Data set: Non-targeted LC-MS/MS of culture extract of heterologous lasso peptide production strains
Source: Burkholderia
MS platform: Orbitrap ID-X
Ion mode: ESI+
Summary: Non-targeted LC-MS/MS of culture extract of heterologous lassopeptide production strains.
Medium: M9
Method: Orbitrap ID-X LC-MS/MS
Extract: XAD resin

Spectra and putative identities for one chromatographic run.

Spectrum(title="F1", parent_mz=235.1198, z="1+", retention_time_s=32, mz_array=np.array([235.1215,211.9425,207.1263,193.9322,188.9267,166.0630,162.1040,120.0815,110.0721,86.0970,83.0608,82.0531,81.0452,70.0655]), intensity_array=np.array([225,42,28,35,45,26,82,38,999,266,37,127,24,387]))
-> Cyclo(his-pro), C11H14N4O2, [M+H]+, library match (level 2). SMILES O=C1NC(Cc2cnc[nH]2)C(=O)N2CCCC12. Compound class: Organic acids and derivatives / Carboxylic acids and derivatives.
Peaks: 70.0655 C4H8N+ (C7H7N3O2 lost); 81.0452 C4H5N2+ (C7H10N2O2 lost); 83.0608 C4H7N2+ (C7H8N2O2 lost); 110.0721 C5H8N3+ (C6H7NO2 lost); 235.1215 C11H15N4O2+ precursor

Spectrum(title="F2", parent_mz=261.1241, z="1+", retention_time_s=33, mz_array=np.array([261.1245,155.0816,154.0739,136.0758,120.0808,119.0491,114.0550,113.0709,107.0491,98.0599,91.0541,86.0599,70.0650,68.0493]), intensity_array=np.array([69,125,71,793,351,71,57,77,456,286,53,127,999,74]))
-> Putatively cyclo(tyrosyl-prolyl) (C14H16N2O3, [M+H]+): C1CC2C(O)=NC(Cc3ccc(O)cc3)C(=O)N2C1.
Peaks: 70.0650 C4H8N+ pyrrolinium (proline/pyrrolidine immonium); 98.0599 C5H8NO+ (C9H9NO2 lost); 107.0491 C7H7O+ hydroxybenzyl; 113.0709 C5H9N2O+ (C9H8O2 lost); 119.0491 C8H7O+ (C6H10N2O2 lost); 136.0758 C8H10NO+ tyrosine immonium; 155.0816 C7H11N2O2+ (C7H6O lost); 261.1245 C14H17N2O3+ precursor

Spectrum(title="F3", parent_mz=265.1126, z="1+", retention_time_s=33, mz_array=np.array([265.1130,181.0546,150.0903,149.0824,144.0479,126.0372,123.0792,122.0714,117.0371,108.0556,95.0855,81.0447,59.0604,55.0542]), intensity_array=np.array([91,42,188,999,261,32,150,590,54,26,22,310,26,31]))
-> Composition C12H17N4OS+; not identified further. Likely class: Diazines.
Peaks: 81.0447 C4H5N2+ (C8H12N2OS lost); 117.0371 C5H9OS+ (C7H8N4 lost); 122.0714 C6H8N3+ (C6H9NOS lost); 123.0792 C6H9N3+•; 144.0479 C6H10NOS+ (C6H7N3 lost); 149.0824 C7H9N4+ (C5H8OS lost); 150.0903 C7H10N4+•; 181.0546 C7H9N4S+ (C5H8O lost); 265.1130 C12H17N4OS+ precursor

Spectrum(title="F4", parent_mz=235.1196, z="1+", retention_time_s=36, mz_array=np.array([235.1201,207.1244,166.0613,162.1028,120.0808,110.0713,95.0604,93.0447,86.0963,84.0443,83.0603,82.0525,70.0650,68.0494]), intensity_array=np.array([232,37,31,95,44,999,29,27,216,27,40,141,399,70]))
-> Tentative: Cyclo(his-pro) (C11H14N4O2, [M+H]+), C1(=O)NC(Cc2cnc[nH]2)C(=O)N2CCCC12, or a close isomer.
Peaks: 70.0650 C4H8N+ (C7H7N3O2 lost); 83.0603 C4H7N2+ (C7H8N2O2 lost); 93.0447 C5H5N2+ (C6H10N2O2 lost); 95.0604 C5H7N2+ (C6H8N2O2 lost); 110.0713 C5H8N3+ (C6H7NO2 lost); 162.1028 C9H12N3+ (C2H3NO2 lost); 166.0613 C7H8N3O2+ (C4H7N lost); 207.1244 C10H15N4O+ (CO lost); 235.1201 C11H15N4O2+ precursor

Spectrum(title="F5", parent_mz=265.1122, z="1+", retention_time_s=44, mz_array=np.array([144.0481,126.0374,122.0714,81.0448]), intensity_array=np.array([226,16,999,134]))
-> Composition C12H17N4OS+; not identified further. Likely class: Diazines.
Peaks: 81.0448 C4H5N2+ (C8H12N2OS lost); 122.0714 C6H8N3+ (C6H9NOS lost); 144.0481 C6H10NOS+ (C6H7N3 lost)

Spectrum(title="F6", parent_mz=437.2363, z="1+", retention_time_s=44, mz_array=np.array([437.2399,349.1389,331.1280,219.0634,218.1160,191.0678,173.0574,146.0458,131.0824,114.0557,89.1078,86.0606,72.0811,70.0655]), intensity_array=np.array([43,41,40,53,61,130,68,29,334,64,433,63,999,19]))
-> Likely formula C16H32N6O8 ([M+H]+, ion C16H33N6O8+).
Peaks: 72.0811 C4H10N+; 86.0606 C4H8NO+; 89.1078 C4H13N2+; 114.0557 C5H8NO2+; 131.0824 C5H11N2O2+; 173.0574 C7H5N6+; 191.0678 C7H7N6O+; 219.0634 C8H7N6O2+; 437.2399 C16H33N6O8+ precursor

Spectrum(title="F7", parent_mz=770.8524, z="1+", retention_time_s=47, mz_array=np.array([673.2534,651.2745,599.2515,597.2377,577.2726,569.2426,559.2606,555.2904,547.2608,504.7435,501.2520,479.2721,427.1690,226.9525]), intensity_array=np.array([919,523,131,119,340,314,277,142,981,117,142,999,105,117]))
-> Not annotated.

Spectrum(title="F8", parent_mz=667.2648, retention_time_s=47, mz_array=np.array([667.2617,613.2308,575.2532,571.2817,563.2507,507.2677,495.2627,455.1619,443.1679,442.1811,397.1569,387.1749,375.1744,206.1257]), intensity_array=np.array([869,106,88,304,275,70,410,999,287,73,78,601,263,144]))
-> Unassigned.

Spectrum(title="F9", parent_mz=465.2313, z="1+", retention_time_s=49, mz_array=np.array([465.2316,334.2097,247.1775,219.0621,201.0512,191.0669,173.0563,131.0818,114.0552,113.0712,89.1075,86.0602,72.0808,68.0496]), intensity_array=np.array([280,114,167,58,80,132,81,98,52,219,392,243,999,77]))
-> Likely formula C17H32N6O9 ([M+H]+, ion C17H33N6O9+). Likely class: Carboxylic acids and derivatives.
Possible structures for C17H32N6O9 [M+H]+ (probability): NCCCCNC(=O)C(CCCN(O)C=O)NC(=O)C(CO)NC(=O)C(N)C(O)C(=O)O (in silico) 0.17; other 0.83
Peaks: 68.0496 C4H6N+; 72.0808 C4H10N+; 86.0602 C4H8NO+; 89.1075 C4H13N2+; 113.0712 C5H9N2O+; 114.0552 C5H8NO2+; 131.0818 C5H11N2O2+; 465.2316 C17H33N6O9+ precursor

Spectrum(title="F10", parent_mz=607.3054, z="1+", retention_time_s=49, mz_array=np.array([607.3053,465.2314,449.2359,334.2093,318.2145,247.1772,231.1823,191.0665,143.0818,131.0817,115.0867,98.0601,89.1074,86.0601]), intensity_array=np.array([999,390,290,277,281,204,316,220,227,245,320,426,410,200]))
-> Likely formula C23H42N8O11 ([M+H]+, ion C23H43N8O11+). Likely class: Carboxylic acids and derivatives.
Possible structures for C23H42N8O11 [M+H]+ (probability): NCCCCNC(=O)C(CCCN(O)C=O)NC(=O)C(CO)NC(=O)C(NC(=O)C(CCCN)NC=O)C(O)C(=O)O (in silico) 0.13; other 0.87
Peaks: 86.0601 C4H8NO+; 89.1074 C4H13N2+; 98.0601 C5H8NO+; 115.0867 C5H11N2O+; 131.0817 C5H11N2O2+; 143.0818 C6H11N2O2+; 191.0665 C6H11N2O5+; 231.1823 C10H23N4O2+; 247.1772 C10H23N4O3+; 318.2145 C13H28N5O4+; 334.2093 C13H28N5O5+; 449.2359 C17H33N6O8+ (C6H10N2O3 lost); 465.2314 C17H33N6O9+ (C6H10N2O2 lost); 607.3053 C23H43N8O11+ precursor

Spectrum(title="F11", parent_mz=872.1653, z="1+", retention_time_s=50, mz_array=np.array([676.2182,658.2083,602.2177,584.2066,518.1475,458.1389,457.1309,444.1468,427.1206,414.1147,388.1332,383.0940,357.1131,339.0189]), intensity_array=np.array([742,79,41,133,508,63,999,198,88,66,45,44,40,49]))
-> Not annotated.

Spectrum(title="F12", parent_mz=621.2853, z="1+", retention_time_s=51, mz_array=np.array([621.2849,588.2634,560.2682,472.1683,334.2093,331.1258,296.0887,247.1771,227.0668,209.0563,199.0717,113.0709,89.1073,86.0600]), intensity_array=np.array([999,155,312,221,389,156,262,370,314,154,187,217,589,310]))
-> Likely formula C23H40N8O12 ([M+H]+, ion C23H41N8O12+).
Peaks: 86.0600 C4H8NO+; 89.1073 C4H13N2+; 113.0709 C5H9N2O+; 199.0717 C8H11N2O4+; 247.1771 C10H23N4O3+; 334.2093 C13H28N5O5+; 472.1683 C18H26N5O10+ (C5H15N3O2 lost); 560.2682 C22H38N7O10+ (CH3NO2 lost); 621.2849 C23H41N8O12+ precursor

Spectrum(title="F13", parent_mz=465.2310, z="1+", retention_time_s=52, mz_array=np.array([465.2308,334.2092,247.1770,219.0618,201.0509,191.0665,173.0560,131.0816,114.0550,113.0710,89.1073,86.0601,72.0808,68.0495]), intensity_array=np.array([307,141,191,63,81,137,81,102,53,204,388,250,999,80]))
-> Likely formula C17H32N6O9 ([M+H]+, ion C17H33N6O9+). Likely class: Carboxylic acids and derivatives.
Possible structures for C17H32N6O9 [M+H]+ (probability): NCCCCNC(=O)C(CCCN(O)C=O)NC(=O)C(CO)NC(=O)C(N)C(O)C(=O)O (in silico) 0.17; other 0.83
Peaks: 68.0495 C4H6N+; 72.0808 C4H10N+; 86.0601 C4H8NO+; 89.1073 C4H13N2+; 113.0710 C5H9N2O+; 114.0550 C5H8NO2+; 131.0816 C5H11N2O2+; 173.0560 C6H9N2O4+; 191.0665 C6H11N2O5+; 201.0509 C7H9N2O5+; 247.1770 C10H23N4O3+; 334.2092 C13H28N5O5+ (C4H5NO4 lost); 465.2308 C17H33N6O9+ precursor

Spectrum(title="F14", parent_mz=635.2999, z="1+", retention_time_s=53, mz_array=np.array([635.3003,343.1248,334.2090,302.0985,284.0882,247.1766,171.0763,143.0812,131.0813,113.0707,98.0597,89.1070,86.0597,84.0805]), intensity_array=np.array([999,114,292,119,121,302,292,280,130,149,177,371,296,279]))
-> Likely formula C24H42N8O12 ([M+H]+, ion C24H43N8O12+).
Possible structures for C24H42N8O12 [M+H]+ (probability): NCCCCNC(=O)C(CCCN(O)C=O)NC(=O)C(CO)NC(=O)C(NC(=O)C(CCCNC=O)NC=O)C(O)C(=O)O (in silico) 0.16; other 0.84
Peaks: 84.0805 C5H10N+; 86.0597 C4H8NO+; 89.1070 C4H13N2+; 98.0597 C5H8NO+; 113.0707 C5H9N2O+; 131.0813 C5H11N2O2+; 143.0812 C6H11N2O2+; 171.0763 C7H11N2O3+; 247.1766 C10H23N4O3+; 302.0985 C11H16N3O7+; 334.2090 C13H28N5O5+; 343.1248 C13H19N4O7+; 635.3003 C24H43N8O12+ precursor

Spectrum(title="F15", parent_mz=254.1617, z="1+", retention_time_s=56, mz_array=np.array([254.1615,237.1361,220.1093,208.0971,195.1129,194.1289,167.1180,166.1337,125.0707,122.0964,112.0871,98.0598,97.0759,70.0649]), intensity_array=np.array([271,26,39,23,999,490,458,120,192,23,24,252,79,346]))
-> Composition C11H20N5O2+; not identified further. Likely class: Carboxylic acids and derivatives.
Peaks: 70.0649 C4H8N+ (C7H12N4O2 lost); 97.0759 C5H9N2+ (C6H11N3O2 lost); 98.0598 C5H8NO+ (C6H12N4O lost); 125.0707 C6H9N2O+ (C5H11N3O lost); 166.1337 C9H16N3+ (C2H4N2O2 lost); 167.1180 C9H15N2O+ (C2H5N3O lost); 194.1289 C10H16N3O+ (CH4N2O lost); 195.1129 C10H15N2O2+ (CH5N3 lost); 254.1615 C11H20N5O2+ precursor

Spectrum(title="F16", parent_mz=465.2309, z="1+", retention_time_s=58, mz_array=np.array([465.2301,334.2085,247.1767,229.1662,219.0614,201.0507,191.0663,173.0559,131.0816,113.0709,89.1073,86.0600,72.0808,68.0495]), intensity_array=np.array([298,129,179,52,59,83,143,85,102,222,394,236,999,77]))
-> Likely formula C17H32N6O9 ([M+H]+, ion C17H33N6O9+). Likely class: Carboxylic acids and derivatives.
Possible structures for C17H32N6O9 [M+H]+ (probability): NCCCCNC(=O)C(CCCN(O)C=O)NC(=O)C(CO)NC(=O)C(N)C(O)C(=O)O (in silico) 0.17; other 0.83
Peaks: 68.0495 C4H6N+; 72.0808 C4H10N+; 86.0600 C4H8NO+; 89.1073 C4H13N2+; 113.0709 C5H9N2O+; 131.0816 C5H11N2O2+; 173.0559 C6H9N2O4+; 191.0663 C6H11N2O5+; 201.0507 C7H9N2O5+; 219.0614 C7H11N2O6+; 229.1662 C10H21N4O2+; 247.1767 C10H23N4O3+; 334.2085 C13H28N5O5+ (C4H5NO4 lost); 465.2301 C17H33N6O9+ precursor

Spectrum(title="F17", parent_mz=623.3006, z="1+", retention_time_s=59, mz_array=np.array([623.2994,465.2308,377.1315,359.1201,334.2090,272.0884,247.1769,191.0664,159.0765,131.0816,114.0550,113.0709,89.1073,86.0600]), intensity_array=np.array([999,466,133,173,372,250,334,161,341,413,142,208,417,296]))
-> Likely formula C23H42N8O12 ([M+H]+, ion C23H43N8O12+). Likely class: Carboxylic acids and derivatives.
Possible structures for C23H42N8O12 [M+H]+ (probability): Malleobactin X, NCCCCNC(=O)C(CCCN(O)C=O)NC(=O)C(CO)NC(=O)C(NC(=O)C(N)CCCN(O)C=O)C(O)C(=O)O 0.18; Malleobactin B, NCCCCNC(=O)C(CCCN(O)C=O)NC(=O)C(CO)NC(=O)C(NC(=O)C(CCCNO)NC=O)C(O)C(=O)O 0.15; other 0.67
Peaks: 86.0600 C4H8NO+; 89.1073 C4H13N2+; 113.0709 C5H9N2O+; 114.0550 C5H8NO2+; 131.0816 C5H11N2O2+; 159.0765 C6H11N2O3+; 191.0664 C6H11N2O5+; 247.1769 C10H23N4O3+; 334.2090 C13H28N5O5+; 359.1201 C13H19N4O8+; 465.2308 C17H33N6O9+ (C6H10N2O3 lost); 623.2994 C23H43N8O12+ precursor

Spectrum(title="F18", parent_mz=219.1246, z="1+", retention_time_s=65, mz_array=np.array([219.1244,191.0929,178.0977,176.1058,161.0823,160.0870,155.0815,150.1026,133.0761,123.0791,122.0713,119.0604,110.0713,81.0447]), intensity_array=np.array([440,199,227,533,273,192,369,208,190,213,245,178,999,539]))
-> Best ion formula, uncertain: C11H15N4O+.
Peaks: 81.0447 C4H5N2+ (C7H10N2O lost); 110.0713 C5H8N3+ (C6H7NO lost); 119.0604 C7H7N2+ (C4H8N2O lost); 122.0713 C6H8N3+ (C5H7NO lost); 123.0791 C6H9N3+•; 150.1026 C8H12N3+ (C3H3NO lost); 160.0870 C9H10N3+ (C2H5NO lost); 161.0823 C8H9N4+ (C3H6O lost); 176.1058 C9H12N4+•; 178.0977 C9H12N3O+ (C2H3N lost); 191.0929 C9H11N4O+ (C2H4 lost); 219.1244 C11H15N4O+ precursor

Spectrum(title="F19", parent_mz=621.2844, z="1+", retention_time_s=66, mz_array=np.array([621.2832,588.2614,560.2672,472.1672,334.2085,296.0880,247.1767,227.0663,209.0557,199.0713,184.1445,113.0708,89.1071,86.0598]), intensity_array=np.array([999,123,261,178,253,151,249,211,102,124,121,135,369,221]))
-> Likely formula C23H40N8O12 ([M+H]+, ion C23H41N8O12+).
Peaks: 86.0598 C4H8NO+; 89.1071 C4H13N2+; 113.0708 C5H9N2O+; 184.1445 C9H18N3O+; 199.0713 C8H11N2O4+; 209.0557 C9H9N2O4+; 227.0663 C9H11N2O5+; 247.1767 C10H23N4O3+; 296.0880 C12H14N3O6+; 334.2085 C13H28N5O5+; 472.1672 C18H26N5O10+ (C5H15N3O2 lost); 560.2672 C22H38N7O10+ (CH3NO2 lost); 621.2832 C23H41N8O12+ precursor

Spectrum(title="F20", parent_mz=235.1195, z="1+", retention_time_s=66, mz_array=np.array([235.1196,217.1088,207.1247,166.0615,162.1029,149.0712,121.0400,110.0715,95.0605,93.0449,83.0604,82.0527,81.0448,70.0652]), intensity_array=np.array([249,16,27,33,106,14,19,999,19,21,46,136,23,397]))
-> Level 2: Cyclo(his-pro) | C11H14N4O2 | [M+H]+ | O=C1NC(Cc2cnc[nH]2)C(=O)N2CCCC12 A positional isomer or stereoisomer could give the same spectrum.
Peaks: 70.0652 C4H8N+ (C7H7N3O2 lost); 81.0448 C4H5N2+ (C7H10N2O2 lost); 83.0604 C4H7N2+ (C7H8N2O2 lost); 93.0449 C5H5N2+ (C6H10N2O2 lost); 95.0605 C5H7N2+ (C6H8N2O2 lost); 110.0715 C5H8N3+ (C6H7NO2 lost); 121.0400 C6H5N2O+ (C5H10N2O lost); 149.0712 C8H9N2O+ (C3H6N2O lost); 162.1029 C9H12N3+ (C2H3NO2 lost); 166.0615 C7H8N3O2+ (C4H7N lost); 207.1247 C10H15N4O+ (CO lost); 217.1088 C11H13N4O+ (H2O lost); 235.1196 C11H15N4O2+ precursor

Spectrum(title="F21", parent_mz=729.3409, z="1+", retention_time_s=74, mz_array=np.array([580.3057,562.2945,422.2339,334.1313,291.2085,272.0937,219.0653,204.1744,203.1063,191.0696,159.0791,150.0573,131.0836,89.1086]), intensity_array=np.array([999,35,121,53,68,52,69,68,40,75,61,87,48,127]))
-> Not annotated.

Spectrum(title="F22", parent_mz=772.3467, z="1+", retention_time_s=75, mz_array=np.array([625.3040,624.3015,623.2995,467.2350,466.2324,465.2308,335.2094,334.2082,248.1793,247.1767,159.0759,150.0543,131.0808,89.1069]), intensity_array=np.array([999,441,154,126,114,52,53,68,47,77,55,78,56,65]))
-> Unknown.

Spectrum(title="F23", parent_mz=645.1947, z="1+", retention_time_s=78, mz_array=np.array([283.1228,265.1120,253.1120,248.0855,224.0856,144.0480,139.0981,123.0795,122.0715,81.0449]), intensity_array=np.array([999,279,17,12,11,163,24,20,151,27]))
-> Unassigned.

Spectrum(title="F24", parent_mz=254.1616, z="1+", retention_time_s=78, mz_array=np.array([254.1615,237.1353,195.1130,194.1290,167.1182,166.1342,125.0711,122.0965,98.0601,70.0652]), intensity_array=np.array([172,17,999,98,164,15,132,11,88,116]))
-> Composition C11H20N5O2+; not identified further.
Peaks: 70.0652 C4H8N+ (C7H12N4O2 lost); 98.0601 C5H8NO+ (C6H12N4O lost); 125.0711 C6H9N2O+ (C5H11N3O lost); 167.1182 C9H15N2O+ (C2H5N3O lost); 194.1290 C10H16N3O+ (CH4N2O lost); 195.1130 C10H15N2O2+ (CH5N3 lost); 254.1615 C11H20N5O2+ precursor

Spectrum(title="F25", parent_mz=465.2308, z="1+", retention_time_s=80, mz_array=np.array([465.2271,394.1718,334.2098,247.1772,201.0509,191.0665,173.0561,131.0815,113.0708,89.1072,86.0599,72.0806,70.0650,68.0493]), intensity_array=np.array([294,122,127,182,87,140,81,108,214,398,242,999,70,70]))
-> Likely formula C17H32N6O9 ([M+H]+, ion C17H33N6O9+). Likely class: Carboxylic acids and derivatives.
Possible structures for C17H32N6O9 [M+H]+ (probability): NCCCCNC(=O)C(CCCN(O)C=O)NC(=O)C(CO)NC(=O)C(N)C(O)C(=O)O (in silico) 0.17; other 0.83
Peaks: 68.0493 C4H6N+; 70.0650 C4H8N+; 72.0806 C4H10N+; 86.0599 C4H8NO+; 89.1072 C4H13N2+; 113.0708 C5H9N2O+; 131.0815 C5H11N2O2+; 191.0665 C6H11N2O5+; 201.0509 C7H9N2O5+; 247.1772 C10H23N4O3+; 394.1718 C17H24N5O6+ (H9NO3 lost); 465.2271 C17H33N6O9+ precursor

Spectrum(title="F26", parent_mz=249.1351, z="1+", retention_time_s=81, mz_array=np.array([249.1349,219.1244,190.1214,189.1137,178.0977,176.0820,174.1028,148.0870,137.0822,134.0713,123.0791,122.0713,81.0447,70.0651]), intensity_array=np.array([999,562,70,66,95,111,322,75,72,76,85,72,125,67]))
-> Best ion formula, uncertain: C12H17N4O2+.
Peaks: 70.0651 C4H8N+ (C8H9N3O2 lost); 81.0447 C4H5N2+ (C8H12N2O2 lost); 122.0713 C6H8N3+ (C6H9NO2 lost); 123.0791 C6H9N3+•; 134.0713 C7H8N3+ (C5H9NO2 lost); 137.0822 C6H9N4+ (C6H8O2 lost); 148.0870 C8H10N3+ (C4H7NO2 lost); 174.1028 C10H12N3+ (C2H5NO2 lost); 176.0820 C9H10N3O+ (C3H7NO lost); 178.0977 C9H12N3O+ (C3H5NO lost); 189.1137 C10H13N4+ (C2H4O2 lost); 190.1214 C10H14N4+•; 219.1244 C11H15N4O+ (CH2O lost); 249.1349 C12H17N4O2+ precursor

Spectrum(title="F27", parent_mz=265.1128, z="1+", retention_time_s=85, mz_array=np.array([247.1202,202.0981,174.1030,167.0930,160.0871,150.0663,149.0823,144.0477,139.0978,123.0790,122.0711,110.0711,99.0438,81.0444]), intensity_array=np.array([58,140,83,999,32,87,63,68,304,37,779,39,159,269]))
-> Composition C12H17N4OS+; not identified further. Likely class: Diazines.
Peaks: 81.0444 C4H5N2+ (C8H12N2OS lost); 122.0711 C6H8N3+ (C6H9NOS lost); 139.0978 C6H11N4+ (C6H6OS lost); 144.0477 C6H10NOS+ (C6H7N3 lost); 149.0823 C7H9N4+ (C5H8OS lost); 150.0663 C7H8N3O+ (C5H9NS lost); 167.0930 C7H11N4O+ (C5H6S lost); 174.1030 C10H12N3+ (C2H5NOS lost); 202.0981 C11H12N3O+ (CH5NS lost)

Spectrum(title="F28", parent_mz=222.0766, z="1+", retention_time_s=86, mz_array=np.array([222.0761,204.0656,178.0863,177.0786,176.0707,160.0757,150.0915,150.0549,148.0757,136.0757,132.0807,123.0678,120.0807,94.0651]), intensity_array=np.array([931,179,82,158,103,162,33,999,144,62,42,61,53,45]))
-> Composition C11H12NO4+; not identified further.
Peaks: 94.0651 C6H8N+ (C5H4O4 lost); 120.0807 C8H10N+ (C3H2O4 lost); 132.0807 C9H10N+ (C2H2O4 lost); 136.0757 C8H10NO+ (C3H2O3 lost); 148.0757 C9H10NO+ (C2H2O3 lost); 150.0549 C8H8NO2+ (C3H4O2 lost); 160.0757 C10H10NO+ (CH2O3 lost); 176.0707 C10H10NO2+ (CH2O2 lost); 177.0786 C10H11NO2+•; 178.0863 C10H12NO2+ (CO2 lost); 204.0656 C11H10NO3+ (H2O lost); 222.0761 C11H12NO4+ precursor

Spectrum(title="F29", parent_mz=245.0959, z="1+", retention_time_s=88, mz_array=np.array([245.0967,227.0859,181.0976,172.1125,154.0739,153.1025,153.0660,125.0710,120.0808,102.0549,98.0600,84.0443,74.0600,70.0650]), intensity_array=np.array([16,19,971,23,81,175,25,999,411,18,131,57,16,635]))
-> Likely formula C10H16N2O3S ([M+H]+, ion C10H17N2O3S+). Likely class: Carboxylic acids and derivatives.
Possible structures for C10H16N2O3S [M+H]+ (probability): Cyclo(L-Pro-OMet), C[S+]([O-])CCC1NC(=O)C2CCCN2C1=O 0.55; other 0.45
Peaks: 70.0650 C4H8N+ (C6H9NO3S lost); 84.0443 C4H6NO+ (C6H11NO2S lost); 98.0600 C5H8NO+ (C5H9NO2S lost); 120.0808 C8H10N+ (C2H7NO3S lost); 125.0710 C6H9N2O+ (C4H8O2S lost); 153.1025 C8H13N2O+ (C2H4O2S lost); 181.0976 C9H13N2O2+ (CH4OS lost); 245.0967 C10H17N2O3S+ precursor

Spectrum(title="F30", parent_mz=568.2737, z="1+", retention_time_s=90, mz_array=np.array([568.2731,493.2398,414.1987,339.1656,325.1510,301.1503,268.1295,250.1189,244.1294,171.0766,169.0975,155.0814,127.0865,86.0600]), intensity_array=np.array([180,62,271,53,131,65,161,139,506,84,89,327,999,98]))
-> Likely formula C24H37N7O9 ([M+H]+, ion C24H38N7O9+). Likely class: Polypeptides.
Peaks: 86.0600 C4H8NO+; 127.0865 C6H11N2O+; 155.0814 C7H11N2O2+; 169.0975 C8H13N2O2+; 171.0766 C7H11N2O3+; 244.1294 C10H18N3O4+; 250.1189 C12H16N3O3+; 268.1295 C12H18N3O4+; 325.1510 C14H21N4O5+; 414.1987 C17H28N5O7+ (C7H10N2O2 lost); 493.2398 C22H33N6O7+ (C2H5NO2 lost); 568.2731 C24H38N7O9+ precursor

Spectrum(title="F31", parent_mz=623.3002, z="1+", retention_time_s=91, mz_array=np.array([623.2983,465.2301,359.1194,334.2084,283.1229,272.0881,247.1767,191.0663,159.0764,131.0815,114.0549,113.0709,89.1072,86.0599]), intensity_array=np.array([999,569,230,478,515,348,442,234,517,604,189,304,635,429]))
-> Likely formula C23H42N8O12 ([M+H]+, ion C23H43N8O12+). Likely class: Carboxylic acids and derivatives.
Possible structures for C23H42N8O12 [M+H]+ (probability): Malleobactin X, NCCCCNC(=O)C(CCCN(O)C=O)NC(=O)C(CO)NC(=O)C(NC(=O)C(N)CCCN(O)C=O)C(O)C(=O)O 0.18; Malleobactin B, NCCCCNC(=O)C(CCCN(O)C=O)NC(=O)C(CO)NC(=O)C(NC(=O)C(CCCNO)NC=O)C(O)C(=O)O 0.15; other 0.67
Peaks: 86.0599 C4H8NO+; 89.1072 C4H13N2+; 113.0709 C5H9N2O+; 114.0549 C5H8NO2+; 131.0815 C5H11N2O2+; 159.0764 C6H11N2O3+; 191.0663 C6H11N2O5+; 247.1767 C10H23N4O3+; 272.0881 C10H14N3O6+; 334.2084 C13H28N5O5+; 465.2301 C17H33N6O9+ (C6H10N2O3 lost); 623.2983 C23H43N8O12+ precursor

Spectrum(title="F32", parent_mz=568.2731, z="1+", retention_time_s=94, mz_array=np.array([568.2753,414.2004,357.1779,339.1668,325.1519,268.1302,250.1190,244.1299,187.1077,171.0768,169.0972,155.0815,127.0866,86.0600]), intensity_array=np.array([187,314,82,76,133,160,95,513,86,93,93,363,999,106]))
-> Likely formula C24H37N7O9 ([M+H]+, ion C24H38N7O9+).
Peaks: 86.0600 C4H8NO+; 127.0866 C6H11N2O+; 155.0815 C7H11N2O2+; 169.0972 C8H13N2O2+; 171.0768 C7H11N2O3+; 187.1077 C8H15N2O3+; 250.1190 C12H16N3O3+; 268.1302 C13H14N7+; 325.1519 C16H23NO6+•; 339.1668 C15H23N4O5+; 568.2753 C24H38N7O9+ precursor

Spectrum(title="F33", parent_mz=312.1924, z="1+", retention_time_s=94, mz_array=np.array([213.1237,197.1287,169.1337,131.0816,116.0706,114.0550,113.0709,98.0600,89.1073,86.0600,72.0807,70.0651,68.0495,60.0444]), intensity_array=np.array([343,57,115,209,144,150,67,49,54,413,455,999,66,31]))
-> Level 3: C15H25N3O4 | [M+H]+ | Val-pro-pro or isomer | O=C(C1CCCN1C(=O)C(N)C(C)C)N1CCCC1C(=O)O.
Peaks: 68.0495 C4H6N+; 70.0651 C4H8N+; 72.0807 C4H10N+; 98.0600 C5H8NO+; 116.0706 C5H10NO2+ (C10H16N2O2 lost); 169.1337 C9H17N2O+ (C6H9NO3 lost); 213.1237 C10H17N2O3+ (C5H9NO lost)
